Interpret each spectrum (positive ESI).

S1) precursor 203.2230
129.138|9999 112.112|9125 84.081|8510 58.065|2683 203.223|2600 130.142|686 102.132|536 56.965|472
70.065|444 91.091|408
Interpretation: Level 2: Spermine | C10H26N4 | [M+H]+ | NCCCNCCCCNCCCN Regioisomers cannot be ruled out by MS2. RT 1.0 min.
Peak assignments: 203.223 C10H27N4+ precursor; 129.138 C7H17N2+ from *CCCCNCCCN; 84.081 C5H10N+ loss of C5H17N3; 70.065 C4H8N+ loss of C6H19N3; 58.065 C3H8N+ loss of C7H19N3

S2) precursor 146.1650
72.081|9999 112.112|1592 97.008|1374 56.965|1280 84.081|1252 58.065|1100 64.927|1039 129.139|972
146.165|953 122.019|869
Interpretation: [M+H]+ of C7H19N3: spermidine, NCCCCNCCCN. (p = 0.90). RT 1.0 min.
Possible structures for C7H19N3 [M+H]+ (probability): spermidine, NCCCCNCCCN (0.90); something else (0.10)
Peak assignments: 146.165 C7H20N3+ precursor; 129.139 C7H17N2+ loss of NH3; 72.081 C4H10N+ from *CCCCN; 58.065 C3H8N+ loss of C4H12N2

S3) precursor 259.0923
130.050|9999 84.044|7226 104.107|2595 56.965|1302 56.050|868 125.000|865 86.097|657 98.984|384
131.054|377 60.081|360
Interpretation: Ion formula C10H15N2O6+; adduct and structure open. (p = 1.00). RT 1.4 min.
Peak assignments: 130.050 C5H8NO3+ loss of C5H7NO3; 86.097 C5H12N+ loss of C5H3NO6; 84.044 C4H6NO+ loss of C6H9NO5; 56.050 C3H6N+

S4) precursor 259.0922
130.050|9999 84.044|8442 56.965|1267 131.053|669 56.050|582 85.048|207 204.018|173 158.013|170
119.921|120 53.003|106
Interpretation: Ion formula C10H15N2O6+; adduct and structure open. (p = 1.00). RT 1.7 min.
Peak assignments: 130.050 C5H8NO3+ loss of C5H7NO3; 84.044 C4H6NO+ loss of C6H9NO5; 56.050 C3H6N+

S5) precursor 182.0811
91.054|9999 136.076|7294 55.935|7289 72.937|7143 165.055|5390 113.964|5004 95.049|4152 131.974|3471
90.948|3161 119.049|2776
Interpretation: Ion formula C9H12NO3+; adduct and structure open. (p = 1.00). RT 1.8 min.
Possible structures for C9H11NO3 [M+H]+ (probability): Tyrosine, NC(Cc1ccc(O)cc1)C(=O)O (0.28); o-Tyrosine, NC(Cc1ccccc1O)C(=O)O (0.05); 3-Hydroxyphenylalanine, NC(Cc1cccc(O)c1)C(=O)O (0.04); something else (0.63)
Peak assignments: 165.055 C9H9O3+ loss of NH3; 136.076 C8H10NO+ loss of CH2O2; 119.049 C8H7O+ loss of CH5NO2; 95.049 C6H7O+ loss of C3H5NO2; 91.054 C7H7+ loss of C2H5NO3

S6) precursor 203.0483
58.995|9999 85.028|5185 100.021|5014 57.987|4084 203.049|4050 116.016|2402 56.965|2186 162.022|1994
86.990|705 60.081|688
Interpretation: Ion formula C7H11N2O3S+; adduct and structure open. (p = 0.99). RT 1.8 min.
Peak assignments: 203.049 C7H11N2O3S+ precursor; 162.022 C5H8NO3S+ loss of C2H3N; 116.016 C4H6NOS+ loss of C3H5NO2; 100.021 C4H6NS+ loss of C3H5NO3; 86.990 C3H3OS+ loss of C4H8N2O2; 85.028 C4H5O2+ loss of C3H6N2OS; 58.995 C2H3S+ loss of C5H8N2O3

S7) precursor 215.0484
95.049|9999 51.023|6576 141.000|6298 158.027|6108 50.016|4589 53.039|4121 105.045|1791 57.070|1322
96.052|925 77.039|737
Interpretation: C8H11N2O3S+; most likely C8H10N2O3S as [M+H]+. No structure assigned. (p = 1.00). RT 2.6 min.
Possible structures for C8H10N2O3S [M+H]+ (probability): 1-(benzenesulfonyl)-3-methylurea, CNC(=O)NS(=O)(=O)c1ccccc1 (0.48); something else (0.52)
Peak assignments: 158.027 C6H8NO2S+ loss of C2H3NO; 141.000 C6H5O2S+ loss of C2H6N2O; 105.045 C6H5N2+ loss of C2H6O3S; 95.049 C6H7O+ loss of C2H4N2O2S; 77.039 C6H5+ loss of C2H6N2O3S; 57.070 C4H9+ loss of C4H2N2O3S; 53.039 C4H5+ loss of C4H6N2O3S; 51.023 C4H3+ loss of C4H8N2O3S; 50.016 C4H2+•

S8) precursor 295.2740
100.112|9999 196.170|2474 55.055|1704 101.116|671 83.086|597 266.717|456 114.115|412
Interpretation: Ion formula C18H35N2O+; adduct and structure open. (p = 0.98). RT 2.9 min.
Peak assignments: 196.170 C12H22NO+ loss of C6H13N; 100.112 C6H14N+ loss of C12H21NO; 83.086 C6H11+; 55.055 C4H7+

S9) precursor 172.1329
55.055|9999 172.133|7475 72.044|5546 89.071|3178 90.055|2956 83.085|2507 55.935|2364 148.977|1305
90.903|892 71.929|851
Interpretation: Ion formula C9H18NO2+; adduct and structure open. (p = 0.99). RT 3.8 min.
Peak assignments: 172.133 C9H18NO2+ precursor; 90.055 C3H8NO2+ loss of C6H10; 83.085 C6H11+ loss of C3H7NO2; 72.044 C3H6NO+ loss of C6H12O; 55.055 C4H7+ loss of C5H11NO2

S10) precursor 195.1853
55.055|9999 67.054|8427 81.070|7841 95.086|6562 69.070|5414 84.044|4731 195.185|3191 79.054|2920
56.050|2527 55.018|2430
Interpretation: Ion formula C12H23N2+; adduct and structure open. Class: Organonitrogen compounds. (p = 0.99). RT 6.5 min.
Peak assignments: 195.185 C12H23N2+ precursor; 95.086 C7H11+ loss of C5H12N2; 81.070 C6H9+ loss of C6H14N2; 79.054 C6H7+ loss of C6H16N2; 69.070 C5H9+ loss of C7H14N2; 67.054 C5H7+ loss of C7H16N2; 56.050 C3H6N+ loss of C9H17N; 55.055 C4H7+ loss of C8H16N2

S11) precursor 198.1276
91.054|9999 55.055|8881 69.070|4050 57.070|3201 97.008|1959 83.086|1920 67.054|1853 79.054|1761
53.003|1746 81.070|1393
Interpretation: Ion formula C14H16N+; adduct and structure open. (p = 1.00). RT 6.5 min.
Peak assignments: 91.054 C7H7+ loss of C7H9N; 83.086 C6H11+ loss of C8H5N; 81.070 C6H9+ loss of C8H7N; 79.054 C6H7+ loss of C8H9N; 69.070 C5H9+ loss of C9H7N; 67.054 C5H7+ loss of C9H9N; 57.070 C4H9+ loss of C10H7N; 55.055 C4H7+ loss of C10H9N

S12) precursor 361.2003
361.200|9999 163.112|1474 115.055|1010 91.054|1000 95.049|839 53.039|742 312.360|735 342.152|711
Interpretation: Ion formula C21H29O5+; adduct and structure open. (p = 0.90). RT 8.0 min.
Peak assignments: 361.200 C21H29O5+ precursor; 163.112 C11H15O+ loss of C10H14O4; 115.055 C9H7+; 95.049 C6H7O+; 91.054 C7H7+; 53.039 C4H5+

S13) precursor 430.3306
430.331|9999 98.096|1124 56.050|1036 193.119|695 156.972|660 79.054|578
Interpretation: Ion formula C27H44NO3+; adduct and structure open. (p = 0.91). RT 8.1 min.
Peak assignments: 430.331 C27H44NO3+ precursor; 98.096 C6H12N+; 79.054 C6H7+; 56.050 C3H6N+

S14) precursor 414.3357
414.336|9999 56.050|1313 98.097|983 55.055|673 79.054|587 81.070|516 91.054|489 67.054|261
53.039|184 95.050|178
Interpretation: C27H44NO2+; most likely C27H43NO2 as [M+H]+. No structure assigned. (p = 0.91). RT 8.8 min.
Possible structures for C27H43NO2 [M+H]+ (probability): Ebeiedinone, CC1CCC2C(C)C3CCC4C(CC5C4CC(=O)C4CC(O)CCC45C)C3CN2C1 (0.47); Isorubijervine, CC1CCC2C(C)C3C(CC4C5CC=C6CC(O)CCC6(C)C5CCC43CO)N2C1 (0.09); Etioline, CC1CCC(C(C)C2C(O)CC3C4CC=C5CC(O)CCC5(C)C4CCC32C)=NC1 (0.04); something else (0.40)
Peak assignments: 414.336 C27H44NO2+ precursor; 98.097 C6H12N+; 95.050 C6H7O+; 91.054 C7H7+; 81.070 C6H9+; 79.054 C6H7+; 67.054 C5H7+; 56.050 C3H6N+; 55.055 C4H7+; 53.039 C4H5+

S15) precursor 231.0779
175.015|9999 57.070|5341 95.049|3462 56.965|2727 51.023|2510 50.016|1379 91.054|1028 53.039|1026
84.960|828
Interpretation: C10H16O4P+; most likely C10H15O4P as [M+H]+. No structure assigned. (p = 0.97). RT 9.0 min.
Possible structures for C10H15O4P [M+H]+ (probability): (4-tert-butylphenyl) dihydrogen phosphate, CC(C)(C)c1ccc(OP(=O)(O)O)cc1 (0.07); (2-tert-butylphenyl) dihydrogen phosphate, CC(C)(C)c1ccccc1OP(=O)(O)O (0.04); something else (0.89)
Peak assignments: 175.015 C6H8O4P+ loss of C4H8; 95.049 C6H7O+ loss of C4H9O3P; 91.054 C7H7+ loss of C3H9O4P; 57.070 C4H9+ loss of C6H7O4P; 53.039 C4H5+ loss of C6H11O4P; 51.023 C4H3+ loss of C6H13O4P; 50.016 C4H2+•

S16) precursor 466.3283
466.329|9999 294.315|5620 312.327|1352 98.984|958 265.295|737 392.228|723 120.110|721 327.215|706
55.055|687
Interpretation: C23H49NO6P+; most likely C23H48NO6P as [M+H]+. No structure assigned. (p = 0.93). RT 10.9 min.
Possible structures for C23H48NO6P [M+H]+ (probability): CCCCCCCCC=CCCCCCCCCNCCOP(=O)(O)OCC(O)CO (in silico) (0.17); CCCCCCCCC=CCCCCCCCCC(CN)OP(=O)(O)OCC(O)CO (0.04); something else (0.79)
Peak assignments: 466.329 C23H49NO6P+ precursor; 312.327 C20H42NO+ loss of C3H7O5P; 294.315 C20H40N+ loss of C3H9O6P; 98.984 H4O4P+; 55.055 C4H7+

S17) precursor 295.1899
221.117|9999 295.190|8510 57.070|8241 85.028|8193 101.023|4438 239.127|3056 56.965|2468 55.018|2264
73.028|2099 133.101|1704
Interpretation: C17H27O4+; most likely C17H26O4 as [M+H]+. No structure assigned. (p = 0.84). RT 11.0 min.
Peak assignments: 295.190 C17H27O4+ precursor; 239.127 C13H19O4+ loss of C4H8; 221.117 C13H17O3+ loss of C4H10O; 133.101 C10H13+ loss of C7H14O4; 101.023 C4H5O3+ loss of C13H22O; 85.028 C4H5O2+; 73.028 C3H5O2+; 57.070 C4H9+; 55.018 C3H3O+

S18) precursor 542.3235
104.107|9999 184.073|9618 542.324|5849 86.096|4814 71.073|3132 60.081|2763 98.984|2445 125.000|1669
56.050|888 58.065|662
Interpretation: Ion formula C28H49NO7P+; adduct and structure open. (p = 1.00). RT 11.9 min.
Peak assignments: 542.324 C28H49NO7P+ precursor; 184.073 C5H15NO4P+; 125.000 C2H6O4P+; 104.107 C5H14NO+; 98.984 H4O4P+; 86.096 C5H12N+; 60.081 C3H10N+; 58.065 C3H8N+; 56.050 C3H6N+

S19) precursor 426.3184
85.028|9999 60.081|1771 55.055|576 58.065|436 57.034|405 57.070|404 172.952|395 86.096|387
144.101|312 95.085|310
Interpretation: Fragments are those of a acylcarnitine. Mass fits CAR 17:2;O, C24H43NO5, as [M+H]+. Only the carbons, unsaturation and extra oxygens of the chain are known. RT 12.2 min.
Peak assignments: 85.028 C4H5O2+; 60.081 C3H10N+; 58.065 C3H8N+; 57.070 C4H9+; 57.034 C3H5O+; 55.055 C4H7+

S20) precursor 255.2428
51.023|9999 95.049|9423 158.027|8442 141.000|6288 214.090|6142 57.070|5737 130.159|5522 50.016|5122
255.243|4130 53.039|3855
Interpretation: C15H31N2O+; most likely C15H30N2O as [M+H]+. No structure assigned. (p = 0.91). RT 12.7 min.
Possible structures for C15H30N2O [M+H]+ (probability): 1,1-dibutyl-3-cyclohexylurea, CCCCN(CCCC)C(=O)NC1CCCCC1 (0.45); 3-cyclohexyl-1,1-bis(2-methylpropyl)urea, CC(C)CN(CC(C)C)C(=O)NC1CCCCC1 (0.07); 1,1-dibutyl-3-[(E)-3,3-dimethylbut-1-enyl]urea, CCCCN(CCCC)C(=O)NC=CC(C)(C)C (0.04); something else (0.44)
Peak assignments: 255.243 C15H31N2O+ precursor; 130.159 C8H20N+ loss of C7H11NO; 95.049 C6H7O+ loss of C9H24N2; 57.070 C4H9+ loss of C11H22N2O; 53.039 C4H5+; 51.023 C4H3+; 50.016 C4H2+•

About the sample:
Sample origin: Homo sapiens
Instrument: Q Exactive
Sample: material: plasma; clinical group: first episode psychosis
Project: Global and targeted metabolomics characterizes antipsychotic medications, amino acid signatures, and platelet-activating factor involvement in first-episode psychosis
